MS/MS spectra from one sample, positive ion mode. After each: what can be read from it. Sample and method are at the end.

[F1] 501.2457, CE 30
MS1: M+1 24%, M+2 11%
mz[70.0652]=51 C4H8N+; mz[72.0808]=9 C4H10N+; mz[84.0449]=6 C4H6NO+; mz[84.0812]=10 C5H10N+; mz[86.0967]=15 C5H12N+; mz[102.0555]=5 C4H8NO2+; mz[110.0713]=54 C5H8N3+; mz[116.0706]=9 C5H10NO2+; mz[166.0976]=39 C8H12N3O+; mz[167.0938]=6 C7H11N4O+; mz[181.0978]=8 C9H13N2O2+; mz[186.1247]=8 C8H16N3O2+; mz[193.1088]=8 C9H13N4O+; mz[194.0932]=7 C9H12N3O2+; mz[195.0883]=16 C8H11N4O2+; mz[211.1197]=12 C9H15N4O2+; mz[214.1193]=6 C9H16N3O3+; mz[239.1140]=100 C10H15N4O3+; mz[263.1392]=32 C14H19N2O3+; mz[364.1880]=5; mz[483.2359]=46 C24H31N6O5+ loss of H2O; mz[501.2435]=33 precursor
Annotation: Likely formula C24H32N6O6 ([M+H]+, ion C24H33N6O6+). Retention 353 s.
Possible structures for C24H32N6O6 [M+H]+ (probability): 0.21 CC(O)C(NC(=O)C(N)Cc1cnc[nH]1)C(=O)N1CCCC1C(=O)NC(Cc1ccccc1)C(=O)O (in silico); 0.79 none of these

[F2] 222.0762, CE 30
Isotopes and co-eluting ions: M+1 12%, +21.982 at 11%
mz[119.0491]=3; mz[130.0651]=2; mz[147.0441]=100 C9H7O2+ loss of C2H5NO2; mz[176.0707]=5 C10H10NO2+ loss of CH2O2; mz[222.0758]=2 precursor
Annotation: Composition C11H12NO4+; not identified further. Retention 354 s.

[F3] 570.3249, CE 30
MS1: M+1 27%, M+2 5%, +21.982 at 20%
mz[70.0652]=49 C4H8N+; mz[72.0808]=16 C4H10N+; mz[101.0707]=3; mz[127.0863]=3; mz[129.0660]=4 C5H9N2O2+; mz[155.0816]=8 C7H11N2O2+; mz[155.1186]=3; mz[157.0971]=6 C7H13N2O2+; mz[169.1333]=3; mz[183.1129]=11 C9H15N2O2+; mz[186.0873]=18 C7H12N3O3+; mz[212.1035]=4; mz[215.1391]=100 C10H19N2O3+; mz[229.1300]=14 C9H17N4O3+; mz[240.1340]=5 C11H18N3O3+; mz[254.1497]=5 C12H20N3O3+; mz[257.1245]=18 C10H17N4O4+; mz[285.1554]=4; mz[311.1718]=5 C14H23N4O4+; mz[328.1976]=20; mz[356.1928]=59 C15H26N5O5+; mz[570.3255]=41 precursor
Annotation: Likely formula C25H43N7O8 ([M+H]+, ion C25H44N7O8+). Retention 354 s.
Possible structures for C25H43N7O8 [M+H]+ (probability): 0.07 CC(N)C(=O)NCC(=O)NCC(=O)NC(C)C(=O)NC(C(=O)N1CCCC1C(=O)NC(C(=O)O)C(C)C)C(C)C (in silico); 0.03 CC(NC(=O)CN)C(=O)NCC(=O)NC(C)C(=O)NC(C(=O)N1CCCC1C(=O)NC(C(=O)O)C(C)C)C(C)C (in silico); 0.90 none of these

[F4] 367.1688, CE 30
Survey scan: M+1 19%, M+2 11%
mz[70.0652]=5 C4H8N+; mz[72.0806]=3 C4H10N+; mz[84.0448]=1 C4H6NO+; mz[84.0812]=7 C5H10N+; mz[86.0967]=7 C5H12N+; mz[100.0219]=4 C4H6NS+; mz[102.0550]=2 C4H8NO2+; mz[104.0529]=1 C4H10NS+; mz[116.0704]=2 C5H10NO2+; mz[120.0807]=2 C8H10N+; mz[129.1019]=3 C6H13N2O+; mz[130.0859]=3 C6H12NO2+; mz[144.0115]=2 C5H6NO2S+; mz[157.0432]=2 C6H9N2OS+; mz[162.0222]=4 C5H8NO3S+; mz[173.0927]=2 C7H13N2O3+ loss of C11H14OS; mz[201.0863]=2 C8H13N2O4+ loss of C10H14S; mz[202.0900]=2 C9H16NO2S+ loss of C9H11NO2; mz[203.0487]=23 C7H11N2O3S+ loss of C11H16O; mz[264.1421]=3 C15H22NOS+ loss of C3H5NO3; mz[321.1613]=2; mz[367.1682]=100 precursor
Annotation: Ion C18H27N2O4S+; neutral C18H26N2O4S, RDBE 7; structure open. Retention 355 s.

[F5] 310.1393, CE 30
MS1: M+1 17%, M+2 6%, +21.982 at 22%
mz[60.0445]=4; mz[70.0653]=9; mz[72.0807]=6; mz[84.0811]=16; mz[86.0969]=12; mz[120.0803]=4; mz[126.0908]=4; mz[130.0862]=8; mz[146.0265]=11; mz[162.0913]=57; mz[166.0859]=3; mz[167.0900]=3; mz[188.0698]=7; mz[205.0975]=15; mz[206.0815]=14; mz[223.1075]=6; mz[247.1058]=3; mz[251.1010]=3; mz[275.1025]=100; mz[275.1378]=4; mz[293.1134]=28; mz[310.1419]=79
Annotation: Unassigned. Retention 355 s.

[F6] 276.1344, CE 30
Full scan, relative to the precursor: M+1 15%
mz[70.0652]=4 C4H8N+; mz[84.0812]=3; mz[86.0969]=12 C5H12N+ loss of C9H6N2O3; mz[99.0554]=8 C4H7N2O+ loss of C10H11NO2; mz[120.0807]=5 C8H10N+ loss of C6H8N2O3; mz[130.0652]=4; mz[132.0813]=6 C9H10N+ loss of C5H8N2O3; mz[146.0601]=8 C9H8NO+ loss of C5H10N2O2; mz[159.0918]=4; mz[175.1195]=3; mz[187.0868]=5 C11H11N2O+ loss of C3H7NO2; mz[188.0707]=100 C11H10NO2+ loss of C3H8N2O; mz[205.0974]=76 C11H13N2O2+ loss of C3H5NO; mz[205.1197]=3; mz[230.1265]=6; mz[258.1231]=4; mz[276.1344]=46 precursor
Annotation: Composition C14H18N3O3+; not identified further. Retention 356 s.

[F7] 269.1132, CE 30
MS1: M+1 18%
mz[70.0649]=4; mz[84.0813]=10 C5H10N+ loss of C7H7NO5; mz[86.0967]=4 C5H12N+ loss of C7H5NO5; mz[120.0810]=3; mz[130.0865]=6 C6H12NO2+ loss of C6H5NO3; mz[134.0964]=50 C9H12N+ loss of C3H5NO5; mz[161.1074]=36 C10H13N2+ loss of C2H4O5; mz[162.0918]=3; mz[178.0864]=77 C10H12NO2+ loss of C2H5NO3; mz[179.1180]=5 C10H15N2O+ loss of C2H2O4; mz[197.1284]=17 C10H17N2O2+ loss of C2O3; mz[205.0972]=100 C11H13N2O2+ loss of CH2O2 + H2O; mz[223.1079]=25 C11H15N2O3+ loss of CH2O2; mz[225.1229]=10 C11H17N2O3+ loss of CO2; mz[251.1023]=4 C12H15N2O4+ loss of H2O; mz[269.1133]=58 precursor
Annotation: Likely formula C12H16N2O5 ([M+H]+, ion C12H17N2O5+). Retention 356 s.
Possible structures for C12H16N2O5 [M+H]+ (probability): 0.18 NC(CCCCn1c(C=O)ccc1C(=O)O)C(=O)O (in silico); 0.82 none of these

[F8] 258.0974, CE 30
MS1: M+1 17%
mz[70.0650]=5; mz[84.0811]=8; mz[86.0967]=10; mz[87.0267]=3; mz[107.0487]=5 C7H7O+ loss of C4H9NO5; mz[116.0707]=5; mz[123.0445]=5 C7H7O2+ loss of C4H9NO4; mz[126.0549]=4; mz[129.1015]=3; mz[133.0320]=18; mz[157.1338]=4; mz[163.0397]=11 C9H7O3+ loss of C2H9NO3; mz[163.1232]=9; mz[177.0547]=61 C10H9O3+ loss of CH7NO3; mz[195.0655]=87 C10H11O4+ loss of CH5NO2; mz[195.0862]=3; mz[205.0271]=3; mz[205.0498]=100 C11H9O4+ loss of 2 H2O + NH3; mz[223.0603]=98 C11H11O5+ loss of H2O + NH3; mz[223.0854]=5; mz[241.0706]=8 C11H13O6+ loss of NH3
Annotation: Best ion formula, uncertain: C11H16NO6+. Retention 357 s.

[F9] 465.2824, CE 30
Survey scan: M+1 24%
mz[60.0446]=3; mz[70.0652]=32 C4H8N+; mz[72.0807]=8 C4H10N+; mz[84.0447]=4 C4H6NO+; mz[84.0810]=11 C5H10N+; mz[86.0969]=17 C5H12N+; mz[110.0712]=48 C5H8N3+; mz[116.0705]=4 C5H10NO2+; mz[120.0807]=5 C8H10N+; mz[129.1022]=7 C6H13N2O+; mz[136.0757]=4; mz[138.0663]=7 C6H8N3O+; mz[178.1336]=24 C10H16N3+; mz[206.1293]=5 C11H16N3O+; mz[209.1400]=3; mz[215.1392]=21 C10H19N2O3+; mz[223.1555]=72 C11H19N4O+; mz[237.1347]=7 C11H17N4O2+; mz[251.1059]=3; mz[251.1504]=100 C12H19N4O2+; mz[429.1838]=3; mz[465.2813]=15 precursor
Annotation: Likely formula C22H36N6O5 ([M+H]+, ion C22H37N6O5+). Retention 357 s.
Possible structures for C22H36N6O5 [M+H]+ (probability): 0.12 CC(C)CC(N)C(=O)NC(Cc1cnc[nH]1)C(=O)N1CCCC1C(=O)NC(C(=O)O)C(C)C (in silico); 0.05 CCC(C)C(N)C(=O)NC(Cc1cnc[nH]1)C(=O)N1CCCC1C(=O)NC(C(=O)O)C(C)C (in silico); 0.83 none of these

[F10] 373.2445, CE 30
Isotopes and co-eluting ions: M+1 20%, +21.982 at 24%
mz[69.0699]=3; mz[70.0652]=17 C4H8N+; mz[72.0808]=30 C4H10N+; mz[84.0449]=4; mz[84.0813]=14 C5H10N+; mz[86.0969]=100 C5H12N+; mz[110.0709]=3; mz[114.0662]=3; mz[116.0705]=6 C5H10NO2+; mz[129.1017]=2; mz[130.0863]=3; mz[143.1183]=19 C7H15N2O+; mz[157.1337]=7 C8H17N2O+; mz[171.1129]=23 C8H15N2O2+; mz[181.0496]=15 C9H9O4+ loss of C8H24N4O; mz[185.1289]=6 C9H17N2O2+ loss of C8H16N2O3; mz[189.1238]=3; mz[203.1392]=44 C9H19N2O3+ loss of C8H14N2O2; mz[229.1550]=7 C11H21N2O3+ loss of C6H12N2O2; mz[239.1763]=6 C13H23N2O2+ loss of C4H10N2O3; mz[284.1967]=16 C14H26N3O3+ loss of C3H7NO2; mz[373.2399]=4
Annotation: Likely formula C17H32N4O5 ([M+H]+, ion C17H33N4O5+). Retention 357 s.
Possible structures for C17H32N4O5 [M+H]+ (probability): 0.08 CCC(C)C(NC(=O)C(C)NC(=O)C(N)C(C)C)C(=O)NC(C)C(=O)O; 0.06 CCC(C)C(NC(=O)C(NC(=O)C(C)N)C(C)C)C(=O)NC(C)C(=O)O; 0.05 CCC(C)C(NC(=O)CN)C(=O)NC(CC(C)C)C(=O)NC(C)C(=O)O; 0.81 none of these

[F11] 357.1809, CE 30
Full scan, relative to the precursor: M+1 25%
mz[60.0445]=2 C2H6NO+; mz[70.0652]=4 C4H8N+; mz[72.0809]=2 C4H10N+; mz[84.0812]=12 C5H10N+; mz[86.0969]=7 C5H12N+; mz[110.0711]=1; mz[116.0704]=2 C5H10NO2+; mz[126.0912]=2 C7H12NO+; mz[128.1067]=1 C7H14NO+; mz[129.1018]=1 C6H13N2O+; mz[130.0863]=5 C6H12NO2+; mz[147.0439]=1 C9H7O2+; mz[148.0475]=1; mz[186.0914]=12 C12H12NO+ loss of C8H13NO3; mz[229.1552]=1; mz[270.1496]=2 C17H20NO2+ loss of C3H5NO2; mz[276.1597]=1 C16H22NO3+ loss of C4H3NO; mz[311.1735]=1; mz[313.1926]=2; mz[315.1709]=4 C18H23N2O3+ loss of C2H2O; mz[329.2298]=1; mz[357.1810]=100 precursor
Annotation: Composition C20H25N2O4+; not identified further. Retention 358 s.

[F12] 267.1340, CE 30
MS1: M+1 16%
mz[57.0700]=3 C4H9+; mz[66.9948]=1; mz[70.0649]=2 C4H8N+ loss of C9H11NO4; mz[71.0855]=2 C5H11+ loss of C8H8N2O4; mz[73.0363]=1; mz[81.0708]=1 C6H9+ loss of C7H10N2O4; mz[84.0811]=3 C5H10N+ loss of C8H9NO4; mz[85.1020]=1; mz[86.0966]=4 C5H12N+ loss of C8H7NO4; mz[96.0447]=8 C5H6NO+ loss of C8H13NO3; mz[107.0491]=2 C7H7O+ loss of C6H12N2O3; mz[120.1513]=1; mz[157.0086]=1; mz[189.0894]=1; mz[203.1042]=1; mz[221.1284]=29 C12H17N2O2+ loss of CH2O2; mz[255.0365]=1; mz[260.0454]=1; mz[267.1340]=100 precursor
Annotation: Composition C13H19N2O4+; not identified further. Likely class: Carboxylic acids and derivatives. Retention 359 s.

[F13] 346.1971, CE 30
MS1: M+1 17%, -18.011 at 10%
mz[55.0546]=7 C4H7+; mz[56.0499]=7 C3H6N+; mz[70.0287]=7 C3H4NO+; mz[70.0652]=38 C4H8N+; mz[72.0808]=90 C4H10N+; mz[84.0813]=7 C5H10N+; mz[86.0969]=35 C5H12N+; mz[101.0711]=7 C4H9N2O+; mz[104.0530]=14; mz[110.0712]=6 C5H8N3+; mz[120.0810]=4; mz[129.0660]=4; mz[129.1024]=4; mz[132.1020]=22 C6H14NO2+; mz[201.1237]=38 C9H17N2O3+ loss of C6H11NO3; mz[215.1036]=18 C9H15N2O4+ loss of C6H13NO2; mz[215.1391]=52 C10H19N2O3+ loss of C5H9NO3; mz[229.0982]=5 C13H13N2O2+ loss of C2H15NO4; mz[233.1134]=4 C9H17N2O5+ loss of C6H11NO; mz[247.1290]=100 C10H19N2O5+ loss of C5H9NO; mz[258.1234]=4 C14H16N3O2+ loss of CH12O4; mz[346.1942]=48 precursor
Annotation: Likely formula C15H27N3O6 ([M+H]+, ion C15H28N3O6+). Retention 359 s.
Possible structures for C15H27N3O6 [M+H]+ (probability): 0.07 Val-Asp-Ile, CCC(C)C(NC(=O)C(CC(=O)O)NC(=O)C(N)C(C)C)C(=O)O; 0.06 Val-Asp-Leu, CC(C)CC(NC(=O)C(CC(=O)O)NC(=O)C(N)C(C)C)C(=O)O; 0.87 none of these

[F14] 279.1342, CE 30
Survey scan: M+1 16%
mz[70.0651]=11 C4H8N+; mz[72.0808]=21 C4H10N+; mz[82.0657]=17 C5H8N+ loss of C9H11NO4; mz[84.0812]=20 C5H10N+ loss of C9H9NO4; mz[86.0968]=11 C5H12N+ loss of C9H7NO4; mz[94.0654]=7 C6H8N+ loss of C8H11NO4; mz[120.0808]=15 C8H10N+ loss of C6H9NO4; mz[122.0599]=22 C7H8NO+ loss of C7H11NO3; mz[128.0707]=10 C6H10NO2+ loss of C8H9NO2; mz[134.0964]=16 C9H12N+ loss of C5H7NO4; mz[146.0966]=13 C10H12N+ loss of C4H7NO4; mz[148.1122]=34 C10H14N+ loss of C4H5NO4; mz[149.0232]=14 C8H5O3+ loss of C6H14N2O; mz[175.1229]=43 C11H15N2+ loss of C3H4O4; mz[191.1178]=15 C11H15N2O+ loss of C3H4O3; mz[192.1015]=14 C11H14NO2+ loss of C3H5NO2; mz[219.1137]=16 C12H15N2O2+ loss of C2H4O2; mz[233.1293]=8 C13H17N2O2+ loss of CH2O2; mz[234.1129]=8 C13H16NO3+ loss of CH3NO; mz[237.1230]=26 C12H17N2O3+ loss of C2H2O; mz[251.1386]=10 C13H19N2O3+ loss of CO; mz[279.1344]=100 precursor
Annotation: Best ion formula, uncertain: C14H19N2O4+. Retention 360 s.

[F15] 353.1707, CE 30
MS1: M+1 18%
mz[70.0650]=3; mz[72.0807]=2; mz[84.0814]=5 C5H10N+; mz[86.0970]=5 C5H12N+; mz[119.0489]=2; mz[147.0442]=6 C9H7O2+; mz[147.1130]=3; mz[175.0392]=28 C10H7O3+ loss of C7H18N2O3; mz[176.0742]=3; mz[207.0654]=100 C11H11O4+ loss of C6H14N2O2; mz[353.1716]=20 precursor
Annotation: Likely formula C17H24N2O6 ([M+H]+, ion C17H25N2O6+). Retention 360 s.
Possible structures for C17H24N2O6 [M+H]+ (probability): 0.09 COc1cc(C=CC(=O)NCCCCC(N)C(=O)O)cc(OC)c1O (in silico); 0.05 COc1cc(C=CC(=O)NC(CCCCN)C(=O)O)cc(OC)c1O (in silico); 0.86 none of these

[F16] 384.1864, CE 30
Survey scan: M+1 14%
mz[70.0651]=26; mz[72.0807]=22; mz[84.0811]=21; mz[85.0288]=73 C4H5O2+; mz[86.0971]=21; mz[97.0286]=11 C5H5O2+; mz[99.0440]=8 C5H7O2+; mz[103.0391]=96 C4H7O3+; mz[109.0284]=9 C6H5O2+; mz[110.0711]=10; mz[116.0704]=9; mz[120.0806]=12; mz[127.0389]=100 C6H7O3+; mz[136.0758]=9; mz[145.0496]=73 C6H9O4+; mz[163.0602]=72 C6H11O5+; mz[187.0592]=9 C8H11O5+ loss of C7H19NO5; mz[271.0814]=18 C12H15O7+ loss of C3H15NO3; mz[281.1685]=11; mz[289.0921]=13 C12H17O8+ loss of C3H13NO2; mz[307.1019]=35 C12H19O9+ loss of C3H11NO; mz[349.1491]=12 C15H25O9+ loss of H2O + NH3
Annotation: Composition C15H30NO10+; not identified further. Retention 361 s.

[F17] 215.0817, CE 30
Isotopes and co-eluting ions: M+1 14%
mz[70.0652]=2; mz[169.0761]=70 C11H9N2+ loss of CH2O2; mz[197.0711]=2; mz[215.0816]=100 precursor
Annotation: Likely formula C12H10N2O2 ([M+H]+, ion C12H11N2O2+). Retention 362 s.
Possible structures for C12H10N2O2 [M+H]+ (probability): 0.16 4,9-dihydro-3H-pyrido[3,4-b]indole-3-carboxylic acid, O=C(O)C1Cc2c([nH]c3ccccc23)C=N1; 0.03 2,3-dihydro-1H-perimidine-2-carboxylic acid, O=C(O)C1Nc2cccc3cccc(c23)N1; 0.03 O=C(O)C1=C2N=c3ccccc3=C2CCN1 (in silico); 0.78 none of these

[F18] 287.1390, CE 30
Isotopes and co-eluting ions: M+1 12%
mz[69.0700]=6 C5H9+; mz[70.0653]=3; mz[72.0808]=3; mz[84.0812]=3; mz[86.0970]=4; mz[94.0653]=5 C6H8N+ loss of C10H11NO3; mz[112.0757]=3; mz[116.0707]=6 C5H10NO2+ loss of C11H9NO; mz[122.0600]=43 C7H8NO+ loss of C9H11NO2; mz[123.0438]=3; mz[140.0707]=100 C7H10NO2+ loss of C9H9NO; mz[148.0757]=90 C9H10NO+ loss of C7H9NO2; mz[287.1390]=30 precursor
Annotation: Likely formula C16H18N2O3 ([M+H]+, ion C16H19N2O3+). Retention 362 s.

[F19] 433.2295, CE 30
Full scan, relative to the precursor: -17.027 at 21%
mz[70.0652]=16 C4H8N+; mz[72.0808]=30 C4H10N+; mz[84.0814]=6 C5H10N+; mz[86.0969]=100 C5H12N+; mz[116.0706]=3; mz[127.0869]=3; mz[136.0761]=3; mz[141.1029]=4 C7H13N2O+; mz[163.0389]=3; mz[181.0496]=15 C9H9O4+; mz[187.1077]=57 C8H15N2O3+; mz[201.1228]=8 C9H17N2O3+; mz[215.1028]=42 C9H15N2O4+; mz[215.1395]=3; mz[219.1341]=62 C9H19N2O4+; mz[236.1285]=3; mz[247.1113]=3; mz[253.1546]=8 C13H21N2O3+ loss of C5H12N2O5; mz[283.1647]=16 C14H23N2O4+ loss of C4H10N2O4; mz[300.1917]=3; mz[328.1870]=21 C15H26N3O5+ loss of C3H7NO3; mz[433.2278]=6 precursor
Annotation: Likely formula C18H32N4O8 ([M+H]+, ion C18H33N4O8+). Likely class: Polypeptides. Retention 363 s.
Possible structures for C18H32N4O8 [M+H]+ (probability): 0.06 CCC(C)C(NC(=O)C(NC(=O)C(N)CC(=O)O)C(C)C)C(=O)NC(CO)C(=O)O (in silico); 0.04 CC(C)CC(NC(=O)C(NC(=O)C(N)CC(=O)O)C(C)C)C(=O)NC(CO)C(=O)O (in silico); 0.90 none of these

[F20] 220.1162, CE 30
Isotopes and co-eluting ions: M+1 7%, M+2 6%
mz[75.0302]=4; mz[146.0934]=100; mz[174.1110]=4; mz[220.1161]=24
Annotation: Unknown. Retention 364 s.

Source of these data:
MS platform: Thermo Q Exactive Orbitrap
Preparation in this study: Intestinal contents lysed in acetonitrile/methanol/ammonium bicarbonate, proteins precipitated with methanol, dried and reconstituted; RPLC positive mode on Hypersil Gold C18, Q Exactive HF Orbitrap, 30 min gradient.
Run type: pooled QC
Sample: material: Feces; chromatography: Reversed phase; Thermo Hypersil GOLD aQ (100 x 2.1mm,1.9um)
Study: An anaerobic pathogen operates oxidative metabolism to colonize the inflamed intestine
